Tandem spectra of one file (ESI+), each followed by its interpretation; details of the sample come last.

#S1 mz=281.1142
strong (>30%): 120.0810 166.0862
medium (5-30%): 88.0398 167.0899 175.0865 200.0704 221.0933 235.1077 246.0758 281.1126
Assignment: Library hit: Asp-Phe; C13H16N2O5; [M+H]+; NC(CC(=O)O)C(O)=NC(Cc1ccccc1)C(=O)O. Compound class: Organic acids and derivatives / Carboxylic acids and derivatives. Elutes at 1.2 min.
Assigned peaks: 281.1126 precursor; 246.0758 C13H12NO4+; 235.1077 C12H15N2O3+; 221.0933 C11H13N2O3+; 200.0704 C12H10NO2+; 175.0865 C10H11N2O+; 166.0862 C9H12NO2+; 120.0810 C8H10N+ phenylalanine immonium; 88.0398 C3H6NO2+

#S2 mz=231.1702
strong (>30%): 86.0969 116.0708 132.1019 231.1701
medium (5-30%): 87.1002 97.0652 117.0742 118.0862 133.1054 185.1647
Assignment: Likely formula C11H22N2O3 ([M+H]+, ion C11H23N2O3+). Class: Carboxylic acids and derivatives. Elutes at 1.1 min.
Candidates for C11H22N2O3 [M+H]+, with the chance of each: Valylleucine, CC(C)CC(NC(=O)C(N)C(C)C)C(=O)O: 7%; ValylIsoleucine, CCC(C)C(NC(=O)C(N)C(C)C)C(=O)O: 7%; Leucylvaline, CC(C)CC(N)C(=O)NC(C(=O)O)C(C)C: 5%; CCCCNCC(=O)NC(C(=O)O)C(C)C: 3%; 2-(5-aminopentanoylamino)-4-methylpentanoic acid, CC(C)CC(NC(=O)CCCCN)C(=O)O: 3%; something else: 75%
Assigned peaks: 231.1701 precursor; 185.1647 C10H21N2O+; 132.1019 C6H14NO2+; 118.0862 C5H12NO2+; 116.0708 C5H10NO2+; 97.0652 C6H9O+; 86.0969 C5H12N+

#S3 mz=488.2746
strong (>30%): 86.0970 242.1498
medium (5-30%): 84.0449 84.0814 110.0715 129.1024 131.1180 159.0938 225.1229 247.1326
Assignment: Likely formula C21H37N5O8 ([M+H]+, ion C21H38N5O8+). Elutes at 2.0 min.
Assigned peaks: 247.1326 C15H19O3+; 242.1498 C11H20N3O3+; 225.1229 C11H17N2O3+; 131.1180 C6H15N2O+; 129.1024 C6H13N2O+; 110.0715 C5H8N3+; 86.0970 C5H12N+; 84.0814 C5H10N+; 84.0449 C4H6NO+

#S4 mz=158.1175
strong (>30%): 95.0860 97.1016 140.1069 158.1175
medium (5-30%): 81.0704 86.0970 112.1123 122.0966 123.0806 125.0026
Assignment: Composition C8H16NO2+; not identified further. Elutes at 1.8 min.
Assigned peaks: 158.1175 precursor; 140.1069 C8H14NO+; 122.0966 C8H12N+; 112.1123 C7H14N+; 97.1016 C7H13+; 95.0860 C7H11+; 86.0970 C5H12N+; 81.0704 C6H9+

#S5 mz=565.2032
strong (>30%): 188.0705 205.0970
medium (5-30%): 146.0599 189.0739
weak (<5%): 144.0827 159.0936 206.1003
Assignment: No annotation. Elutes at 1.0 min.

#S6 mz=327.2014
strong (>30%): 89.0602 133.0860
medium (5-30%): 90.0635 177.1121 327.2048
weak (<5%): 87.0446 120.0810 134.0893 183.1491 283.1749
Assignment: Composition C14H31O8+; not identified further. Class: Organooxygen compounds. Elutes at 1.9 min.
Assigned peaks: 327.2048 precursor; 177.1121 C8H17O4+; 133.0860 C6H13O3+; 89.0602 C4H9O2+

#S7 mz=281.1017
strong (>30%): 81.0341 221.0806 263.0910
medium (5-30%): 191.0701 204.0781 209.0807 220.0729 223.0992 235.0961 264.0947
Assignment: Composition C14H17O6+; not identified further. Elutes at 1.8 min.
Assigned peaks: 263.0910 C14H15O5+; 235.0961 C13H15O4+; 221.0806 C12H13O4+; 220.0729 C12H12O4+•; 209.0807 C11H13O4+; 204.0781 C12H12O3+•; 191.0701 C11H11O3+; 81.0341 C5H5O+

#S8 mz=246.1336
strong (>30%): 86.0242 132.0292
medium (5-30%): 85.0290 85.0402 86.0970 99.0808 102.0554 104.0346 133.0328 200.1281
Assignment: Likely formula C11H19NO5 ([M+H]+, ion C11H20NO5+). Class: Carboxylic acids and derivatives. Elutes at 1.7 min.
Candidates for C11H19NO5 [M+H]+, with the chance of each: CCCCCC(=O)CC(NCC(=O)O)C(=O)O (in silico): 20%; something else: 80%
Assigned peaks: 200.1281 C10H18NO3+; 132.0292 C4H6NO4+; 104.0346 C3H6NO3+; 102.0554 C4H8NO2+; 99.0808 C6H11O+; 86.0970 C5H12N+; 86.0242 C3H4NO2+; 85.0290 C4H5O2+

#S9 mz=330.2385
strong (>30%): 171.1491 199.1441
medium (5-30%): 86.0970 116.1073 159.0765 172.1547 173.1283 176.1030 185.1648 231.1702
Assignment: Likely formula C16H31N3O4 ([M+H]+, ion C16H32N3O4+). Elutes at 2.1 min.
Assigned peaks: 231.1702 C11H23N2O3+; 199.1441 C10H19N2O2+; 185.1648 C10H21N2O+; 176.1030 C6H14N3O3+; 173.1283 C8H17N2O2+; 171.1491 C9H19N2O+; 159.0765 C6H11N2O3+; 116.1073 C6H14NO+; 86.0970 C5H12N+

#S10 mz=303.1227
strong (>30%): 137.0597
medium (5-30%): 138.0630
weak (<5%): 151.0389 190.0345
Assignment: Likely formula C17H18O5 ([M+H]+, ion C17H19O5+). Elutes at 1.7 min.
Assigned peaks: 137.0597 C8H9O2+

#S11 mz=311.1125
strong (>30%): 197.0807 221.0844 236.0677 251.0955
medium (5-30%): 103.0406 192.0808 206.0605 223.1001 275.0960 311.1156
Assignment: Unassigned. Elutes at 1.9 min.

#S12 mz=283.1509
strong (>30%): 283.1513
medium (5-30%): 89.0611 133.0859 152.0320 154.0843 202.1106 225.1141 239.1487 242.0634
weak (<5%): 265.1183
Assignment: Unassigned. Elutes at 1.3 min.

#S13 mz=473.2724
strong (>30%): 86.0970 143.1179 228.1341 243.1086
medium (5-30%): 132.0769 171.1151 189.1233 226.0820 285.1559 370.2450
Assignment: Likely formula C20H36N6O7 ([M+H]+, ion C20H37N6O7+). Elutes at 1.8 min.
Assigned peaks: 370.2450 C17H32N5O4+; 285.1559 C12H21N4O4+; 243.1086 C9H15N4O4+; 228.1341 C10H18N3O3+; 226.0820 C9H12N3O4+; 189.1233 C8H17N2O3+; 143.1179 C7H15N2O+; 132.0769 C4H10N3O2+; 86.0970 C5H12N+

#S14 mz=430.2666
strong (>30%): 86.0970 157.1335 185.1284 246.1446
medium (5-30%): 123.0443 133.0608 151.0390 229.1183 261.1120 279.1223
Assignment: Likely formula C19H35N5O6 ([M+H]+, ion C19H36N5O6+). Elutes at 1.7 min.
Assigned peaks: 246.1446 C10H20N3O4+; 229.1183 C10H17N2O4+; 185.1284 C9H17N2O2+; 157.1335 C8H17N2O+; 151.0390 C8H7O3+; 133.0608 C4H9N2O3+; 123.0443 C7H7O2+; 86.0970 C5H12N+

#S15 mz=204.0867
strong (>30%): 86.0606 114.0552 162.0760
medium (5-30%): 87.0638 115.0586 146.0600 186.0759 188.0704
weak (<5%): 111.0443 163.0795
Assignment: Composition C8H14NO5+; not identified further. Class: Carboxylic acids and derivatives. Elutes at 0.9 min.
Assigned peaks: 186.0759 C8H12NO4+; 162.0760 C6H12NO4+; 114.0552 C5H8NO2+; 86.0606 C4H8NO+

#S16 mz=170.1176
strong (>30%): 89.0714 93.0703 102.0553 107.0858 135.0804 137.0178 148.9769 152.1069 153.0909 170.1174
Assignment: Composition C9H16NO2+; not identified further. Elutes at 1.4 min.
Assigned peaks: 170.1174 precursor; 153.0909 C9H13O2+; 152.1069 C9H14NO+; 135.0804 C9H11O+; 107.0858 C8H11+; 102.0553 C4H8NO2+; 93.0703 C7H9+

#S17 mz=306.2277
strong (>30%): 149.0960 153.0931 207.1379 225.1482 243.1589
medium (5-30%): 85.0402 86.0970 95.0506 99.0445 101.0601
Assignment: Composition C15H32NO5+; not identified further. Elutes at 2.1 min.
Assigned peaks: 243.1589 C13H23O4+; 225.1482 C13H21O3+; 207.1379 C13H19O2+; 149.0960 C10H13O+; 101.0601 C5H9O2+; 99.0445 C5H7O2+

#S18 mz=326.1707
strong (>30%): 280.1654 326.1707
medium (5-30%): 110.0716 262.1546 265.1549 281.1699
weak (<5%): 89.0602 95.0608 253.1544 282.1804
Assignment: Likely formula C15H23N3O5 ([M+H]+, ion C15H24N3O5+). Class: Carboxylic acids and derivatives. Elutes at 1.8 min.
Candidates for C15H23N3O5 [M+H]+, with the chance of each: O=C(O)CCCCCCCC(=O)NC(Cc1cnc[nH]1)C(=O)O (in silico): 20%; something else: 80%
Assigned peaks: 326.1707 precursor; 280.1654 C14H22N3O3+; 265.1549 C14H21N2O3+; 262.1546 C14H20N3O2+; 110.0716 C5H8N3+

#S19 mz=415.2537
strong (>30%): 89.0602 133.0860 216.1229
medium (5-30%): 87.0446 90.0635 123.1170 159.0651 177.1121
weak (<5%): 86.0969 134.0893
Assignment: Composition C18H39O10+; not identified further. Elutes at 2.2 min.
Assigned peaks: 177.1121 C8H17O4+; 159.0651 C7H11O4+; 133.0860 C6H13O3+; 123.1170 C9H15+; 89.0602 C4H9O2+; 87.0446 C4H7O2+

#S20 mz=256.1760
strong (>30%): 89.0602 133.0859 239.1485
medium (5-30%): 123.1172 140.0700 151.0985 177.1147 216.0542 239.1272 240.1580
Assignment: Composition C10H26NO6+; not identified further. Class: Organooxygen compounds. Elutes at 1.1 min.
Assigned peaks: 239.1485 C10H23O6+; 133.0859 C6H13O3+; 123.1172 C9H15+; 89.0602 C4H9O2+

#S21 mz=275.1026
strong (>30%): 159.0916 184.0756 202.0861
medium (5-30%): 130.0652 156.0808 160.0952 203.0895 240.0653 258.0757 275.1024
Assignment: Formula only (level 4): C14H14N2O4, [M+H]+. Elutes at 2.2 min.
Assigned peaks: 275.1024 precursor; 258.0757 C14H12NO4+; 240.0653 C14H10NO3+; 202.0861 C12H12NO2+; 184.0756 C12H10NO+; 159.0916 C10H11N2+; 156.0808 C11H10N+; 130.0652 C9H8N+

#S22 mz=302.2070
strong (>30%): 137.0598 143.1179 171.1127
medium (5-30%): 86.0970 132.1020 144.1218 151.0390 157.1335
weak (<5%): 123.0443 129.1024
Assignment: Likely formula C14H27N3O4 ([M+H]+, ion C14H28N3O4+). Elutes at 1.8 min.
Candidates for C14H27N3O4 [M+H]+, with the chance of each: Ala-Val-Leu, CC(C)CC(NC(=O)C(NC(=O)C(C)N)C(C)C)C(=O)O: 9%; Ala-Val-Ile, CCC(C)C(NC(=O)C(NC(=O)C(C)N)C(C)C)C(=O)O: 6%; something else: 85%
Assigned peaks: 171.1127 C8H15N2O2+; 157.1335 C8H17N2O+; 151.0390 C8H7O3+; 143.1179 C7H15N2O+; 137.0598 C8H9O2+; 132.1020 C6H14NO2+; 129.1024 C6H13N2O+; 123.0443 C7H7O2+; 86.0970 C5H12N+

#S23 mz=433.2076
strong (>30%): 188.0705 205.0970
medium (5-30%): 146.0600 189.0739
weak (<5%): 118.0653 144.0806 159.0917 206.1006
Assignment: Likely formula C21H28N4O6 ([M+H]+, ion C21H29N4O6+). Elutes at 1.0 min.
Assigned peaks: 205.0970 C11H13N2O2+; 188.0705 C11H10NO2+; 146.0600 C9H8NO+

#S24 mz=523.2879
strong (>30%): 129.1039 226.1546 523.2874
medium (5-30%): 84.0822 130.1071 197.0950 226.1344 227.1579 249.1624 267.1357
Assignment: Unknown. Elutes at 1.3 min.

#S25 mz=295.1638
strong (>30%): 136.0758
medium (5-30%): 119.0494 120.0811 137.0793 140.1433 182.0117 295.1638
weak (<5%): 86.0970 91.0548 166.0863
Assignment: H-Tyr-Leu-OH, C15H22N2O4, [M+H]+, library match (level 2). SMILES CC(C)CC(NC(=O)C(N)Cc1ccc(O)cc1)C(=O)O Ambiguous: H-Tyr-Ile-OH (CCC(C)C(NC(=O)C(N)Cc1ccc(O)cc1)C(=O)O) fits too. Class: Organic acids and derivatives / Carboxylic acids and derivatives. Elutes at 1.7 min.
Assigned peaks: 295.1638 precursor; 166.0863 C9H12NO2+; 136.0758 C8H10NO+; 120.0811 C8H10N+; 119.0494 C8H7O+; 91.0548 C7H7+; 86.0970 C5H12N+

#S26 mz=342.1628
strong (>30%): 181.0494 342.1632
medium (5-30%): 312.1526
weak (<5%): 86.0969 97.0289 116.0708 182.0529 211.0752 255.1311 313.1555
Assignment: Likely formula C13H25N3O6 ([M+Na]+, ion C13H25N3NaO6+). Class: Polypeptides. Another ion of the same compound would help confirm this. Elutes at 1.8 min.
Assigned peaks: 342.1632 precursor; 312.1526 C12H23N3NaO5+; 255.1311 C10H20N2NaO4+; 181.0494 C9H9O4+; 116.0708 C5H10NO2+; 97.0289 C5H5O2+; 86.0969 C5H12N+

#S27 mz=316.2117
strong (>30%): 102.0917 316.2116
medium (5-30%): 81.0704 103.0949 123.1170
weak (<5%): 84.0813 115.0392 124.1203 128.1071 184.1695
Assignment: Likely formula C16H29NO5 ([M+H]+, ion C16H30NO5+). Class: Fatty Acyls. Elutes at 1.8 min.
Candidates for C16H29NO5 [M+H]+, with the chance of each: COC(=O)CCC(=O)OCCN1C(C)(C)CC(O)CC1(C)C: 11%; CC1(C)CC(OC(=O)CCCC(=O)O)CC(C)(C)N1CCO (in silico): 3%; COC(=O)CCC(=O)OC1CC(C)(C)N(CCO)C(C)(C)C1 (in silico): 3%; something else: 83%
Assigned peaks: 316.2116 precursor; 128.1071 C7H14NO+; 123.1170 C9H15+; 115.0392 C5H7O3+; 102.0917 C5H12NO+; 81.0704 C6H9+

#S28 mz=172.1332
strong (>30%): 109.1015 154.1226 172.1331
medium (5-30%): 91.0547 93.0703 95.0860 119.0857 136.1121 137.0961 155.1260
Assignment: Composition C9H18NO2+; not identified further. Elutes at 2.2 min.
Assigned peaks: 172.1331 precursor; 154.1226 C9H16NO+; 137.0961 C9H13O+; 136.1121 C9H14N+; 119.0857 C9H11+; 109.1015 C8H13+; 95.0860 C7H11+; 93.0703 C7H9+; 91.0547 C7H7+

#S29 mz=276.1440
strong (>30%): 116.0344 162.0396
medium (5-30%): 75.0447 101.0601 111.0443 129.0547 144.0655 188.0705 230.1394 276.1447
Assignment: Composition C12H22NO6+; not identified further. Elutes at 1.6 min.
Assigned peaks: 276.1447 precursor; 230.1394 C11H20NO4+; 188.0705 C11H10NO2+; 162.0396 C5H8NO5+; 144.0655 C6H10NO3+; 129.0547 C6H9O3+; 116.0344 C4H6NO3+; 111.0443 C6H7O2+; 101.0601 C5H9O2+; 75.0447 C3H7O2+

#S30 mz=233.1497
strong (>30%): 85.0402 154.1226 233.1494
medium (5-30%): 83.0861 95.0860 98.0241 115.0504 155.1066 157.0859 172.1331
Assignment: Composition C10H21N2O4+; not identified further. Elutes at 1.7 min.
Assigned peaks: 233.1494 precursor; 172.1331 C9H18NO2+; 157.0859 C8H13O3+; 155.1066 C9H15O2+; 154.1226 C9H16NO+; 115.0504 C4H7N2O2+; 98.0241 C4H4NO2+; 95.0860 C7H11+; 85.0402 C3H5N2O+; 83.0861 C6H11+

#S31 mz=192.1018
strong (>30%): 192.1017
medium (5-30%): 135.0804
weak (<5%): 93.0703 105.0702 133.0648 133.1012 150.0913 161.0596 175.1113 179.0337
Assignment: Composition C11H14NO2+; not identified further. Elutes at 1.9 min.
Assigned peaks: 192.1017 precursor; 161.0596 C10H9O2+; 150.0913 C9H12NO+; 135.0804 C9H11O+; 133.1012 C10H13+; 133.0648 C9H9O+; 105.0702 C8H9+; 93.0703 C7H9+

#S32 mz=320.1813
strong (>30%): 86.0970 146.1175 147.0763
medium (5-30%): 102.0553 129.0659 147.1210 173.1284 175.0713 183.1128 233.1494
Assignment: Likely formula C13H25N3O6 ([M+H]+, ion C13H26N3O6+). Class: Polypeptides. Elutes at 1.8 min.
Candidates for C13H25N3O6 [M+H]+, with the chance of each: COC(=O)C(CC(C)C)NC(=O)C(CO)NC(=O)C(N)CO (in silico): 19%; CCC(C)C(NC(=O)C(CO)NC(=O)C(N)CO)C(=O)OC (in silico): 3%; something else: 78%
Assigned peaks: 233.1494 C10H21N2O4+; 183.1128 C9H15N2O2+; 175.0713 C6H11N2O4+; 173.1284 C8H17N2O2+; 147.0763 C5H11N2O3+; 146.1175 C7H16NO2+; 129.0659 C5H9N2O2+; 102.0553 C4H8NO2+; 86.0970 C5H12N+

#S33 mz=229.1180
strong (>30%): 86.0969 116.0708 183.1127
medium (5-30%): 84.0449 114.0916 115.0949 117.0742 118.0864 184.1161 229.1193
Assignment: Composition C10H17N2O4+; not identified further. Class: Carboxylic acids and derivatives. Elutes at 1.1 min.
Assigned peaks: 229.1193 precursor; 183.1127 C9H15N2O2+; 118.0864 C5H12NO2+; 116.0708 C5H10NO2+; 114.0916 C6H12NO+; 86.0969 C5H12N+; 84.0449 C4H6NO+

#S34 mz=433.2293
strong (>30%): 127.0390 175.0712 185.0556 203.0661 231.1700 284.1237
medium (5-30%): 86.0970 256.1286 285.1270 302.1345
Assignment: Likely formula C18H32N4O8 ([M+H]+, ion C18H33N4O8+). Elutes at 1.9 min.
Assigned peaks: 302.1345 C12H20N3O6+; 284.1237 C12H18N3O5+; 256.1286 C11H18N3O4+; 231.1700 C11H23N2O3+; 203.0661 C7H11N2O5+; 185.0556 C7H9N2O4+; 175.0712 C6H11N2O4+; 127.0390 C6H7O3+; 86.0970 C5H12N+

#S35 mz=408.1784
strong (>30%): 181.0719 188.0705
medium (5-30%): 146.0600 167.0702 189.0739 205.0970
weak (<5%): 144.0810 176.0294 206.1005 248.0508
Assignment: Formula only (level 4): C17H22FN7O4, [M+H]+. Elutes at 1.0 min.
Assigned peaks: 205.0970 C11H13N2O2+; 188.0705 C11H10NO2+; 181.0719 C7H9N4O2+; 167.0702 C9H11O3+; 146.0600 C9H8NO+

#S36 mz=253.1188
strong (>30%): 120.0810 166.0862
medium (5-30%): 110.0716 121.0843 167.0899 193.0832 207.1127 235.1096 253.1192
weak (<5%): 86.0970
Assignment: Formula C12H16N2O4, ion [M+H]+. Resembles Ser-phe (NC(CO)C(=O)NC(Cc1ccccc1)C(=O)O) but not peak for peak; possibly an isomer. Belongs to Carboxylic acids and derivatives. Elutes at 0.9 min.
Assigned peaks: 253.1192 precursor; 207.1127 C11H15N2O2+; 166.0862 C9H12NO2+; 120.0810 C8H10N+; 86.0970 C5H12N+

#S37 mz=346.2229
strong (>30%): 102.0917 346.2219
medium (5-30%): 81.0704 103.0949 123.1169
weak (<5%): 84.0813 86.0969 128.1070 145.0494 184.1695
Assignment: Likely formula C17H31NO6 ([M+H]+, ion C17H32NO6+). Elutes at 1.2 min.
Candidates for C17H31NO6 [M+H]+, with the chance of each: CC1(C)CC(OC(=O)CCC(=O)OCCO)CC(C)(C)N1CCO (in silico): 16%; CC1(C)CC(OCCOC(=O)CCC(=O)O)CC(C)(C)N1CCO (in silico): 5%; something else: 79%
Assigned peaks: 346.2219 precursor; 145.0494 C6H9O4+; 123.1169 C9H15+; 102.0917 C5H12NO+; 86.0969 C5H12N+; 84.0813 C5H10N+; 81.0704 C6H9+

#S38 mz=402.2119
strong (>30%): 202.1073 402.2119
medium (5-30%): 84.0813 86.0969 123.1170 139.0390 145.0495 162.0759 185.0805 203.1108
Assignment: Likely formula C19H31NO8 ([M+H]+, ion C19H32NO8+). Elutes at 1.8 min.
Candidates for C19H31NO8 [M+H]+, with the chance of each: CC1(C)CC(OC(=O)CCC(=O)O)CC(C)(C)N1CCOC(=O)CCC(=O)O (in silico): 21%; something else: 79%
Assigned peaks: 402.2119 precursor; 202.1073 C9H16NO4+; 185.0805 C9H13O4+; 162.0759 C6H12NO4+; 145.0495 C6H9O4+; 139.0390 C7H7O3+; 123.1170 C9H15+; 86.0969 C5H12N+; 84.0813 C5H10N+

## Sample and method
Source given for the study: Homo sapiens
Instrument: Q Exactive
Preparation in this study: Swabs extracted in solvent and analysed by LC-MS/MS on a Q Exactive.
Study design: Swabs were taken from the skin of three volunteers and from surfaces of a car to map the chemistry of human habitats. The design compares body sites and car surfaces, with blanks as controls.
Run details: area: driver; material: car surface swab
Title: MS Group 3 through 3
Repository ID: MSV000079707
